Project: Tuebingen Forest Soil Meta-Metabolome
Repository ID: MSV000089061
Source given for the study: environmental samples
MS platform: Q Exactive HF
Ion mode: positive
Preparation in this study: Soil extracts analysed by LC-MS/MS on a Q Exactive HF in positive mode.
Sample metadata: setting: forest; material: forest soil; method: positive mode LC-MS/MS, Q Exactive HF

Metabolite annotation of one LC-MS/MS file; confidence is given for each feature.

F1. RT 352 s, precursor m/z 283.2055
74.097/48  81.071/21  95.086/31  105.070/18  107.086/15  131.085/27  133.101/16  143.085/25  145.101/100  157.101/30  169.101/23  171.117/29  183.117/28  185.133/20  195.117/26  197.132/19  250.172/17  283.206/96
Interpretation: The ion is C20H27O+. Confidence 1.00.
Fragment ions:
283.206 C20H27O+ precursor
250.172 C19H22+•
197.132 C15H17+
195.117 C15H15+
185.133 C14H17+
183.117 C14H15+
169.101 C13H13+
157.101 C12H13+
143.085 C11H11+
107.086 C8H11+
105.070 C8H9+
95.086 C7H11+
81.071 C6H9+

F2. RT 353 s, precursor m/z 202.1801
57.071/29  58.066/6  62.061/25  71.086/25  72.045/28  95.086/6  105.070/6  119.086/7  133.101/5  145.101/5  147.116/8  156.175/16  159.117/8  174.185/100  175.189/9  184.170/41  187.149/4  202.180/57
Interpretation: C11H24NO2+; most likely C11H23NO2 as [M+H]+. No structure assigned. Likely class: Carboxylic acids and derivatives. Confidence 0.95.
Fragment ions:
202.180 C11H24NO2+ precursor
184.170 C11H22NO+
174.185 C10H24NO+
156.175 C10H22N+
105.070 C8H9+
95.086 C7H11+
72.045 C3H6NO+
71.086 C5H11+
62.061 C2H8NO+
58.066 C3H8N+
57.071 C4H9+
Chance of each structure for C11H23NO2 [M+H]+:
CCCCCCCCN(C=O)CCO (in silico): 0.19
something else: 0.81

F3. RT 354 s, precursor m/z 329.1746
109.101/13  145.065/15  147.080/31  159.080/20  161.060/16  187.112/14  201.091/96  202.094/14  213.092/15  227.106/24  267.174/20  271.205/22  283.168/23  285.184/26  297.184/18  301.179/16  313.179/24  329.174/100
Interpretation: The ion is C20H25O4+. Confidence 1.00.
Fragment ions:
329.174 C20H25O4+ precursor
301.179 C19H25O3+
285.184 C19H25O2+
267.174 C19H23O+
227.106 C15H15O2+
213.092 C14H13O2+
201.091 C13H13O2+
187.112 C13H15O+
161.060 C10H9O2+
159.080 C11H11O+
147.080 C10H11O+
145.065 C10H9O+
109.101 C8H13+

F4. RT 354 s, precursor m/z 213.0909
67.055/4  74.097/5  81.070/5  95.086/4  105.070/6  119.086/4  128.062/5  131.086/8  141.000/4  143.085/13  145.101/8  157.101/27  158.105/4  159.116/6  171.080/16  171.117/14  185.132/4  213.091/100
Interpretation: The ion is C14H13O2+. Confidence 0.99.
Fragment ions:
213.091 C14H13O2+ precursor
171.080 C12H11O+
157.101 C12H13+
143.085 C11H11+
128.062 C10H8+•
105.070 C8H9+
81.070 C6H9+
67.055 C5H7+

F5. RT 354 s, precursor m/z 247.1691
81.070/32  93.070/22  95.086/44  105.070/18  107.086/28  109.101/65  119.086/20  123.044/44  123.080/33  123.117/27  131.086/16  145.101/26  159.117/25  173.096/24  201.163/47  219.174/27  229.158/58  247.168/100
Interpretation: The ion is C16H23O2+. Confidence 1.00.
Fragment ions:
247.168 C16H23O2+ precursor
229.158 C16H21O+
219.174 C15H23O+
201.163 C15H21+
173.096 C12H13O+
123.117 C9H15+
123.080 C8H11O+
123.044 C7H7O2+
119.086 C9H11+
109.101 C8H13+
107.086 C8H11+
105.070 C8H9+
95.086 C7H11+
93.070 C7H9+
81.070 C6H9+

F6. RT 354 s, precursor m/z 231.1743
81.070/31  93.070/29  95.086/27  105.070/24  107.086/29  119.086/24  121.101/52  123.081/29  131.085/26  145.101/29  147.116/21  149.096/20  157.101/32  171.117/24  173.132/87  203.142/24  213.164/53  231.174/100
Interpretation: The ion is C16H23O+. Confidence 1.00.
Fragment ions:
231.174 C16H23O+ precursor
213.164 C16H21+
203.142 C14H19O+
157.101 C12H13+
123.081 C8H11O+
119.086 C9H11+
107.086 C8H11+
105.070 C8H9+
95.086 C7H11+
93.070 C7H9+
81.070 C6H9+

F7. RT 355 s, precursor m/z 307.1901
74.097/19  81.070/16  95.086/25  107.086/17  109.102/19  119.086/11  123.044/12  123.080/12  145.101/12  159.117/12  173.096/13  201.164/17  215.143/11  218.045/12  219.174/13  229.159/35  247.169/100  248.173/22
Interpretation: C18H27O4+; most likely C18H26O4 as [M+H]+. No structure assigned. Confidence 0.90.
Fragment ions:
247.169 C16H23O2+
229.159 C16H21O+
219.174 C15H23O+
215.143 C15H19O+
201.164 C15H21+
173.096 C12H13O+
123.080 C8H11O+
123.044 C7H7O2+
119.086 C9H11+
109.102 C8H13+
107.086 C8H11+
95.086 C7H11+
81.070 C6H9+
Chance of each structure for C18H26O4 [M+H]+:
CC(=O)OC1C(=O)C2(C)C(C)=CCCC2C(C)(CC=O)C1C: 0.13
CC(=O)OC1CC2(C)OC3C=C(C)CCC3(C)C1(C)C21CO1: 0.04
CC(=O)OC1CCC2(C)C3(C)CCC(C)=CC3OC1C21CO1: 0.04
CC(=O)OCC1=CCC(C)(C)C(=O)C(C)CC(C)=CC(=O)C1: 0.03
CC(=O)OC1CCC2(C)C3=CC(=O)OC3(C)CCC2C1(C)C: 0.03
something else: 0.73

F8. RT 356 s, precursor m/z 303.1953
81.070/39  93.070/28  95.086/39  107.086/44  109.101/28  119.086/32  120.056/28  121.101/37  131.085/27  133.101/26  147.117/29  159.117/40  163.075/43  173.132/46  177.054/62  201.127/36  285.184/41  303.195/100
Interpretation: The ion is C19H27O3+. Confidence 1.00.
Fragment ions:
303.195 C19H27O3+ precursor
285.184 C19H25O2+
201.127 C14H17O+
177.054 C10H9O3+
163.075 C10H11O2+
119.086 C9H11+
109.101 C8H13+
107.086 C8H11+
95.086 C7H11+
93.070 C7H9+
81.070 C6H9+

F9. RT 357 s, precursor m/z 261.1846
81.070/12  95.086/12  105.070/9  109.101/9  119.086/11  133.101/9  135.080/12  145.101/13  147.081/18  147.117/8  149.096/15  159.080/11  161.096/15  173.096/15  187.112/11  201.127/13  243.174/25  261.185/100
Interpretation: C17H25O2+; most likely C17H24O2 as [M+H]+. No structure assigned. Confidence 0.85.
Fragment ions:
261.185 C17H25O2+ precursor
243.174 C17H23O+
201.127 C14H17O+
187.112 C13H15O+
173.096 C12H13O+
161.096 C11H13O+
159.080 C11H11O+
147.081 C10H11O+
135.080 C9H11O+
119.086 C9H11+
109.101 C8H13+
105.070 C8H9+
95.086 C7H11+
81.070 C6H9+

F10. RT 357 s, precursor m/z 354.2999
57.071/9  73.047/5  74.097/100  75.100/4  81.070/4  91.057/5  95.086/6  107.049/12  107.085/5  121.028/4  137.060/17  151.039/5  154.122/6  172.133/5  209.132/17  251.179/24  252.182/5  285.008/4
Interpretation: The ion is C21H40NO3+. Confidence 0.99.
Fragment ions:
172.133 C9H18NO2+
154.122 C9H16NO+
137.060 C8H9O2+
107.085 C8H11+
107.049 C7H7O+
95.086 C7H11+
81.070 C6H9+
57.071 C4H9+

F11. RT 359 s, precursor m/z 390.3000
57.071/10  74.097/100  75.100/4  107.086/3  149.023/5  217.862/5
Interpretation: The ion is C24H40NO3+. Confidence 0.99.
Fragment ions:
149.023 C8H5O3+
74.097 C4H12N+
57.071 C4H9+

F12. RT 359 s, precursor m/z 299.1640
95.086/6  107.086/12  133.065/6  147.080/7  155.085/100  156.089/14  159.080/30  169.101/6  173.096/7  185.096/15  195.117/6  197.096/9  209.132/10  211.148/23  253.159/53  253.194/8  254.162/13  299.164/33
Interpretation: The ion is C19H23O3+. Confidence 1.00.
Fragment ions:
299.164 C19H23O3+ precursor
253.159 C18H21O+
211.148 C16H19+
209.132 C16H17+
197.096 C14H13O+
195.117 C15H15+
185.096 C13H13O+
173.096 C12H13O+
169.101 C13H13+
159.080 C11H11O+
155.085 C12H11+
147.080 C10H11O+
133.065 C9H9O+
107.086 C8H11+
95.086 C7H11+

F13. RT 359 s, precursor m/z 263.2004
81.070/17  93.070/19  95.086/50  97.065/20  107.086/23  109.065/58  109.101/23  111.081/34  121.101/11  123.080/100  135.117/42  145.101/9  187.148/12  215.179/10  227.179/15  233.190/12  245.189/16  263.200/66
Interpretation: The ion is C17H27O2+. Confidence 1.00.
Fragment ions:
263.200 C17H27O2+ precursor
245.189 C17H25O+
233.190 C16H25O+
227.179 C17H23+
215.179 C16H23+
187.148 C14H19+
123.080 C8H11O+
111.081 C7H11O+
109.101 C8H13+
109.065 C7H9O+
107.086 C8H11+
97.065 C6H9O+
95.086 C7H11+
93.070 C7H9+
81.070 C6H9+

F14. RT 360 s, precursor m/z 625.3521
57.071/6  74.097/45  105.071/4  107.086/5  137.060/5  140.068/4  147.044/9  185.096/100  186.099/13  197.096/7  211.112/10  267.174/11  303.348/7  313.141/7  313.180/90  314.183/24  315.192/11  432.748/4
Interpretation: The ion is C40H49O6+. Confidence 0.97.
Fragment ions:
313.180 C20H25O3+
267.174 C19H23O+
211.112 C15H15O+
197.096 C14H13O+
185.096 C13H13O+
147.044 C9H7O2+
137.060 C8H9O2+
107.086 C8H11+
105.071 C8H9+
57.071 C4H9+

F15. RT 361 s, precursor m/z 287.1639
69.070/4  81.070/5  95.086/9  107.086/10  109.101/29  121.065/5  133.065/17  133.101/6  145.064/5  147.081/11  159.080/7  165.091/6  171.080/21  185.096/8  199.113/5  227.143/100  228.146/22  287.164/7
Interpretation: The ion is C18H23O3+. Confidence 1.00.
Fragment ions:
287.164 C18H23O3+ precursor
227.143 C16H19O+
199.113 C14H15O+
185.096 C13H13O+
171.080 C12H11O+
165.091 C10H13O2+
159.080 C11H11O+
147.081 C10H11O+
145.064 C10H9O+
133.065 C9H9O+
121.065 C8H9O+
109.101 C8H13+
107.086 C8H11+
95.086 C7H11+
81.070 C6H9+
69.070 C5H9+

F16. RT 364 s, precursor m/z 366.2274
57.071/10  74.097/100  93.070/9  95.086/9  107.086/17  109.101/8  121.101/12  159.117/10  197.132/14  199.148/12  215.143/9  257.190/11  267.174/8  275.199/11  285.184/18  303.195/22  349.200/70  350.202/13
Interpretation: The ion is C20H32NO5+. Confidence 1.00.
Fragment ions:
349.200 C20H29O5+
303.195 C19H27O3+
285.184 C19H25O2+
267.174 C19H23O+
257.190 C18H25O+
215.143 C15H19O+
199.148 C15H19+
109.101 C8H13+
107.086 C8H11+
95.086 C7H11+
93.070 C7H9+
57.071 C4H9+

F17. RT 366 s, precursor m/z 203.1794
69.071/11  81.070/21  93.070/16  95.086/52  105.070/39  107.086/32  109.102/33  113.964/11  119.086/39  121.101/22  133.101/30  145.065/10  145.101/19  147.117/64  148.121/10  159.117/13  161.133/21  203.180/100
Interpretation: The ion is C15H23+. Confidence 1.00.
Fragment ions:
203.180 C15H23+ precursor
161.133 C12H17+
119.086 C9H11+
109.102 C8H13+
107.086 C8H11+
105.070 C8H9+
95.086 C7H11+
93.070 C7H9+
81.070 C6H9+
69.071 C5H9+

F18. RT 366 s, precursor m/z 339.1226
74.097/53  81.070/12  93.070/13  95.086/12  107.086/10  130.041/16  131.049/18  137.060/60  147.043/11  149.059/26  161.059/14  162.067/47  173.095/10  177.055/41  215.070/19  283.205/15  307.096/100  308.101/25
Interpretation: The ion is C20H19O5+. Confidence 1.00.
Fragment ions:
307.096 C19H15O4+
215.070 C13H11O3+
177.055 C10H9O3+
173.095 C12H13O+
162.067 C10H10O2+•
161.059 C10H9O2+
149.059 C9H9O2+
147.043 C9H7O2+
137.060 C8H9O2+
131.049 C9H7O+
130.041 C9H6O+•
107.086 C8H11+
95.086 C7H11+
93.070 C7H9+
81.070 C6H9+

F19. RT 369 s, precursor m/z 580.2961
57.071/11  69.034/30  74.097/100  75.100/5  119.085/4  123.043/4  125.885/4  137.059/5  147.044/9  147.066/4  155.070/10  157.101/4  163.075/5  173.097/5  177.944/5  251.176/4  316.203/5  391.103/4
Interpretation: Not annotated.

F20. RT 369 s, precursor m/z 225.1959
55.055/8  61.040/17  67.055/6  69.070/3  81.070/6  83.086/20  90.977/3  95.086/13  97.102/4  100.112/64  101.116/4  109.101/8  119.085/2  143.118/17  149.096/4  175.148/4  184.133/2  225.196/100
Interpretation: Best structure, with high confidence: Dicyclohexylurea, O=C(NC1CCCCC1)NC1CCCCC1 (C13H24N2O, [M+H]+). Likely class: Organic carbonic acids and derivatives. Confidence 0.94.
Fragment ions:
225.196 C13H25N2O+ precursor
143.118 C7H15N2O+ (piece *NC(=O)NC1CCCCC1)
109.101 C8H13+
100.112 C6H14N+ (piece *NC1CCCCC1)
97.102 C7H13+
95.086 C7H11+
83.086 C6H11+ (piece *C1CCCCC1)
81.070 C6H9+
69.070 C5H9+
67.055 C5H7+
55.055 C4H7+
Chance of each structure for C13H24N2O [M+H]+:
Dicyclohexylurea, O=C(NC1CCCCC1)NC1CCCCC1: 0.94
something else: 0.06

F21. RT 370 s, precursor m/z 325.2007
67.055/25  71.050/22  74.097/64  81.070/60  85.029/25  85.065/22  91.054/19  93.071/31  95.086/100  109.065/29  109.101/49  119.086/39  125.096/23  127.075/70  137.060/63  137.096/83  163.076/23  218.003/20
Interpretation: The ion is C18H29O5+. Confidence 0.99.
Fragment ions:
163.076 C10H11O2+
137.096 C9H13O+
137.060 C8H9O2+
127.075 C7H11O2+
125.096 C8H13O+
119.086 C9H11+
109.101 C8H13+
109.065 C7H9O+
95.086 C7H11+
93.071 C7H9+
91.054 C7H7+
85.065 C5H9O+
85.029 C4H5O2+
81.070 C6H9+
71.050 C4H7O+
67.055 C5H7+

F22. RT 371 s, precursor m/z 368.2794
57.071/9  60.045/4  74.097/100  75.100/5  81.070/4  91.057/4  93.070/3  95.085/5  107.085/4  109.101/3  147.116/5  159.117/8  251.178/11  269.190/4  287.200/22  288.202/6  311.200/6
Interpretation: The ion is C21H38NO4+. Confidence 1.00.
Fragment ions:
287.200 C19H27O2+
95.085 C7H11+
57.071 C4H9+

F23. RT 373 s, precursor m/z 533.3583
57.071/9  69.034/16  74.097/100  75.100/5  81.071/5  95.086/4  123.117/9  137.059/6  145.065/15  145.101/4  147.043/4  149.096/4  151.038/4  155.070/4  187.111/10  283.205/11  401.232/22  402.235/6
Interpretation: No annotation.

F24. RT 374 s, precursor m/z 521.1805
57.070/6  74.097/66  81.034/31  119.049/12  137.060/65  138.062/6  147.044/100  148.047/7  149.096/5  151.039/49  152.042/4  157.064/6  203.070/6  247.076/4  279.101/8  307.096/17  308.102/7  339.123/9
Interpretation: C29H29O9+; most likely C29H28O9 as [M+H]+. No structure assigned. Confidence 0.95.
Fragment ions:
339.123 C20H19O5+
307.096 C19H15O4+
279.101 C18H15O3+
247.076 C17H11O2+
203.070 C12H11O3+
157.064 C11H9O+
151.039 C8H7O3+
147.044 C9H7O2+
137.060 C8H9O2+
119.049 C8H7O+
81.034 C5H5O+
57.070 C4H9+

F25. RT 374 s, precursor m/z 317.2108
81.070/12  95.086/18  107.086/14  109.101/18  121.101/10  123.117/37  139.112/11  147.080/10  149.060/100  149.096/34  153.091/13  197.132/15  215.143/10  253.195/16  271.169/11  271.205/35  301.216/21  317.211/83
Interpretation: The ion is C20H29O3+. Confidence 1.00.
Fragment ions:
317.211 C20H29O3+ precursor
271.205 C19H27O+
271.169 C18H23O2+
253.195 C19H25+
215.143 C15H19O+
197.132 C15H17+
153.091 C9H13O2+
149.060 C9H9O2+
147.080 C10H11O+
139.112 C9H15O+
123.117 C9H15+
109.101 C8H13+
107.086 C8H11+
95.086 C7H11+
81.070 C6H9+

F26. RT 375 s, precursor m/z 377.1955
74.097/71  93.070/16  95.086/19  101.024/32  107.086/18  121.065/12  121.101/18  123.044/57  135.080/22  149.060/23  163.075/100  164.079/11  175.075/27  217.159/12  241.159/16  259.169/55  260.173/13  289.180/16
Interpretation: C21H29O6+; most likely C21H28O6 as [M+H]+. No structure assigned. Confidence 1.00.
Fragment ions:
289.180 C18H25O3+
259.169 C17H23O2+
241.159 C17H21O+
217.159 C15H21O+
175.075 C11H11O2+
163.075 C10H11O2+
149.060 C9H9O2+
135.080 C9H11O+
123.044 C7H7O2+
121.065 C8H9O+
107.086 C8H11+
101.024 C4H5O3+
95.086 C7H11+
93.070 C7H9+
Chance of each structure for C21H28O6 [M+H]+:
CC1(COC(=O)CCC(=O)O)CCCC2(C)C3CCC(=O)C=C3C(=O)CC12: 0.21
something else: 0.79

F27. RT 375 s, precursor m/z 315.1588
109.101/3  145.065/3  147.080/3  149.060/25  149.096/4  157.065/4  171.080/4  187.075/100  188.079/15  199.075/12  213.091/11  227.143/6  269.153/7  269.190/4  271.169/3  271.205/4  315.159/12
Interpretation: The ion is C19H23O4+. Likely class: Prenol lipids. Confidence 1.00.
Fragment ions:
315.159 C19H23O4+ precursor
269.153 C18H21O2+
227.143 C16H19O+
213.091 C14H13O2+
199.075 C13H11O2+
187.075 C12H11O2+
171.080 C12H11O+
157.065 C11H9O+
149.060 C9H9O2+

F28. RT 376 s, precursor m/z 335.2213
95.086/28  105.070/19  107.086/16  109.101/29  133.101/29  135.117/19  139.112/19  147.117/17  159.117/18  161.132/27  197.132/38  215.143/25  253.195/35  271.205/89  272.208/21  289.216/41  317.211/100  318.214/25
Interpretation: C20H31O4+; most likely C20H30O4 as [M+H]+. No structure assigned. Confidence 0.93.
Fragment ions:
317.211 C20H29O3+
289.216 C19H29O2+
271.205 C19H27O+
253.195 C19H25+
215.143 C15H19O+
161.132 C12H17+
139.112 C9H15O+
109.101 C8H13+
107.086 C8H11+
105.070 C8H9+
95.086 C7H11+
Chance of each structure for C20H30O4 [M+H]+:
C=CC1(C)CC(O)C2(CCC3C(C)(C(=O)O)CCCC3(C)C2=O)C1: 0.11
CC1(C(=O)O)CCCC2(C)C3CCC4CC3(CCC12)CC4C(=O)O: 0.10
Agathic acid, C=C1CCC2C(C)(C(=O)O)CCCC2(C)C1CCC(C)=CC(=O)O: 0.05
CC12CCC3C4(C)CCCC(C)(C(=O)O)C4CCC3(C1)C(O)C2=O: 0.04
CC1C(=O)C23CCC4C(C)(C(=O)O)CCCC4(C)C2(O)CCC1C3: 0.04
something else: 0.66

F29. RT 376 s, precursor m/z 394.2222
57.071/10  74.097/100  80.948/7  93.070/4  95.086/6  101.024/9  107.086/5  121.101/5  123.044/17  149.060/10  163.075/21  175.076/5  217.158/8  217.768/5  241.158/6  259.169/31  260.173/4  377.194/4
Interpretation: The ion is C21H32NO6+. Confidence 1.00.
Fragment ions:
259.169 C17H23O2+
241.158 C17H21O+
175.076 C11H11O2+
163.075 C10H11O2+
149.060 C9H9O2+
123.044 C7H7O2+
107.086 C8H11+
101.024 C4H5O3+
95.086 C7H11+
93.070 C7H9+
57.071 C4H9+
